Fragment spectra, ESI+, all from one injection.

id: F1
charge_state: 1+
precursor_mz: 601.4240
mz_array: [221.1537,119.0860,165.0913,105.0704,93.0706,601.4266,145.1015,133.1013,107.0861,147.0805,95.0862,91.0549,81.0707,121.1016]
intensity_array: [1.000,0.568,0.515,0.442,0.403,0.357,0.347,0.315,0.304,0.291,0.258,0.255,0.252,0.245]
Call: Composition C40H57O4+; not identified further. Class: Prenol lipids. Collision energy 27.5.
Peaks: 81.0707: C6H9+; 91.0549: C7H7+; 93.0706: C7H9+; 95.0862: C7H11+; 105.0704: C8H9+; 107.0861: C8H11+; 119.0860: C9H11+; 121.1016: C9H13+; 133.1013: C10H13+; 145.1015: C11H13+; 147.0805: C10H11O+; 165.0913: C10H13O2+; 221.1537: C14H21O2+; 601.4266: C40H57O4+ precursor

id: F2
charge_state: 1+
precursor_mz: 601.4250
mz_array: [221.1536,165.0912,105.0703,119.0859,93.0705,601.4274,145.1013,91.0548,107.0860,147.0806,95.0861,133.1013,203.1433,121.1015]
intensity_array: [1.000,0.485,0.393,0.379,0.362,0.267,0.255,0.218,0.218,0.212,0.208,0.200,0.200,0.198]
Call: Composition C40H57O4+; not identified further. Class: Prenol lipids. Collision energy 27.5.
Peaks: 91.0548: C7H7+; 93.0705: C7H9+; 95.0861: C7H11+; 105.0703: C8H9+; 107.0860: C8H11+; 119.0859: C9H11+; 121.1015: C9H13+; 133.1013: C10H13+; 145.1013: C11H13+; 147.0806: C10H11O+; 165.0912: C10H13O2+; 203.1433: C14H19O+; 221.1536: C14H21O2+; 601.4274: C40H57O4+ precursor

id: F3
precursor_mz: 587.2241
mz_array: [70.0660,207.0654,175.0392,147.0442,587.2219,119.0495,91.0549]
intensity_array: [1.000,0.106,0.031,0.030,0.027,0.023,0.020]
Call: Unassigned. Collision energy 27.5.

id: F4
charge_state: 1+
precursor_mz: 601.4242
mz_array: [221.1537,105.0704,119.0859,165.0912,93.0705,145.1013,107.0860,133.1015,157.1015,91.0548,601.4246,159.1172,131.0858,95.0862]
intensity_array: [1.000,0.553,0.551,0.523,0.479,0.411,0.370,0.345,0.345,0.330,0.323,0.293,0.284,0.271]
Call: Composition C40H57O4+; not identified further. Class: Prenol lipids. Collision energy 27.5.
Peaks: 91.0548: C7H7+; 93.0705: C7H9+; 95.0862: C7H11+; 105.0704: C8H9+; 107.0860: C8H11+; 119.0859: C9H11+; 131.0858: C10H11+; 133.1015: C10H13+; 145.1013: C11H13+; 157.1015: C12H13+; 159.1172: C12H15+; 165.0912: C10H13O2+; 221.1537: C14H21O2+; 601.4246: C40H57O4+ precursor

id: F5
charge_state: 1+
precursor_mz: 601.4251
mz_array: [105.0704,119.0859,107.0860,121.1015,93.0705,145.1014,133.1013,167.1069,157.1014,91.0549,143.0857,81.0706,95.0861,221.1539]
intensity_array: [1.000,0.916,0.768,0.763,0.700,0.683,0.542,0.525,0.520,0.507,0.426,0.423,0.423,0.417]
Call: Composition C40H57O4+; not identified further. Class: Prenol lipids. Collision energy 27.5.
Peaks: 81.0706: C6H9+; 91.0549: C7H7+; 93.0705: C7H9+; 95.0861: C7H11+; 105.0704: C8H9+; 107.0860: C8H11+; 119.0859: C9H11+; 121.1015: C9H13+; 133.1013: C10H13+; 143.0857: C11H11+; 145.1014: C11H13+; 157.1014: C12H13+; 167.1069: C10H15O2+; 221.1539: C14H21O2+

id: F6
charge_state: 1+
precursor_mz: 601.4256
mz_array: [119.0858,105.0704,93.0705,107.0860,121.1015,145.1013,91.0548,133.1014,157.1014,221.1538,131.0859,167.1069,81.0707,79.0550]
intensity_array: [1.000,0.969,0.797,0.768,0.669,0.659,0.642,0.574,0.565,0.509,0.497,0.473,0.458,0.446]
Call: Composition C40H57O4+; not identified further. Class: Prenol lipids. Collision energy 27.5.
Peaks: 79.0550: C6H7+; 81.0707: C6H9+; 91.0548: C7H7+; 93.0705: C7H9+; 105.0704: C8H9+; 107.0860: C8H11+; 119.0858: C9H11+; 121.1015: C9H13+; 131.0859: C10H11+; 133.1014: C10H13+; 145.1013: C11H13+; 157.1014: C12H13+; 167.1069: C10H15O2+; 221.1538: C14H21O2+

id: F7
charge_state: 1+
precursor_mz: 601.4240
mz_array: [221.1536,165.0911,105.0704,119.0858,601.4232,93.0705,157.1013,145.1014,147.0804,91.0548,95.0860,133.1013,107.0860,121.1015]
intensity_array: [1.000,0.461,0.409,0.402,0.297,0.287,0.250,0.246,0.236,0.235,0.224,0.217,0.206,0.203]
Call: Composition C40H57O4+; not identified further. Class: Prenol lipids. Collision energy 27.5.
Peaks: 91.0548: C7H7+; 93.0705: C7H9+; 95.0860: C7H11+; 105.0704: C8H9+; 107.0860: C8H11+; 119.0858: C9H11+; 121.1015: C9H13+; 133.1013: C10H13+; 145.1014: C11H13+; 147.0804: C10H11O+; 157.1013: C12H13+; 165.0911: C10H13O2+; 221.1536: C14H21O2+; 601.4232: C40H57O4+ precursor

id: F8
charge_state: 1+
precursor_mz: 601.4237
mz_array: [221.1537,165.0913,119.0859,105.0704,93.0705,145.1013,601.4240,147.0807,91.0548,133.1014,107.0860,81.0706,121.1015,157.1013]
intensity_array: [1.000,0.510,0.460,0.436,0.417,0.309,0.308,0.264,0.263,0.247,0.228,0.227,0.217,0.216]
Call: Composition C40H57O4+; not identified further. Class: Prenol lipids. Collision energy 27.5.
Peaks: 81.0706: C6H9+; 91.0548: C7H7+; 93.0705: C7H9+; 105.0704: C8H9+; 107.0860: C8H11+; 119.0859: C9H11+; 121.1015: C9H13+; 133.1014: C10H13+; 145.1013: C11H13+; 147.0807: C10H11O+; 157.1013: C12H13+; 165.0913: C10H13O2+; 221.1537: C14H21O2+; 601.4240: C40H57O4+ precursor

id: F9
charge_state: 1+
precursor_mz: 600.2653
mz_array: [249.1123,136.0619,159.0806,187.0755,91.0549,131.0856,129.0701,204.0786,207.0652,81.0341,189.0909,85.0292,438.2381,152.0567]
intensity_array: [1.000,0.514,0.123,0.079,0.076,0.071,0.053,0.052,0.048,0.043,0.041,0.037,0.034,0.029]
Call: Likely formula C28H38O13 ([M+NH4]+, ion C28H42NO13+). Class: Lignan glycosides. Collision energy 27.5.
Peaks: 81.0341: C5H5O+; 91.0549: C7H7+; 129.0701: C10H9+; 131.0856: C10H11+; 159.0806: C11H11O+; 187.0755: C12H11O2+; 189.0909: C12H13O2+; 207.0652: C11H11O4+; 249.1123: C14H17O4+
Candidates for C28H38O13 [M+NH4]+, with the chance of each: Lyoniresinol 9'-glucoside, COc1cc(C2c3c(cc(OC)c(O)c3OC)CC(CO)C2COC2OC(CO)C(O)C(O)C2O)cc(OC)c1O, p=0.26; Lyoniresinol 9-glucoside, COc1cc(C2c3c(cc(OC)c(O)c3OC)CC(COC3OC(CO)C(O)C(O)C3O)C2CO)cc(OC)c1O, p=0.07; other, p=0.67

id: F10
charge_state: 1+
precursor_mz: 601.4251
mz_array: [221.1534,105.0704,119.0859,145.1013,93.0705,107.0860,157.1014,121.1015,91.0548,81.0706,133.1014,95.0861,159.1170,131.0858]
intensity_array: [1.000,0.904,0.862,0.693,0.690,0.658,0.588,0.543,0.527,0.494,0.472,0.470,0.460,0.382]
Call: Composition C40H57O4+; not identified further. Class: Prenol lipids. Collision energy 27.5.
Peaks: 81.0706: C6H9+; 91.0548: C7H7+; 93.0705: C7H9+; 95.0861: C7H11+; 105.0704: C8H9+; 107.0860: C8H11+; 119.0859: C9H11+; 121.1015: C9H13+; 131.0858: C10H11+; 133.1014: C10H13+; 145.1013: C11H13+; 157.1014: C12H13+; 159.1170: C12H15+; 221.1534: C14H21O2+

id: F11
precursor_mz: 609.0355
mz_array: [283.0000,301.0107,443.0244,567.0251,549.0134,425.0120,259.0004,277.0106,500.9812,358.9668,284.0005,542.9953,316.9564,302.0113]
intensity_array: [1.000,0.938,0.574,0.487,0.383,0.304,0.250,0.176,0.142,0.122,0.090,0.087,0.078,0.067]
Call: Unknown. Collision energy 27.5.

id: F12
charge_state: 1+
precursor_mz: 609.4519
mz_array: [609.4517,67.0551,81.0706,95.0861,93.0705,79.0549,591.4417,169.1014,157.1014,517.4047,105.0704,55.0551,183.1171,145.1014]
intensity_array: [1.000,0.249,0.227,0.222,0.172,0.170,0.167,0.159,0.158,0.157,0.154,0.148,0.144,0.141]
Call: Composition C39H61O5+; not identified further. Collision energy 27.5.
Peaks: 55.0551: C4H7+; 67.0551: C5H7+; 79.0549: C6H7+; 81.0706: C6H9+; 93.0705: C7H9+; 95.0861: C7H11+; 105.0704: C8H9+; 145.1014: C11H13+; 157.1014: C12H13+; 169.1014: C13H13+; 183.1171: C14H15+; 517.4047: C36H53O2+; 591.4417: C39H59O4+; 609.4517: C39H61O5+ precursor

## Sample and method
Study organism: Phyllostachys edulis
Instrument: Q Exactive
Title: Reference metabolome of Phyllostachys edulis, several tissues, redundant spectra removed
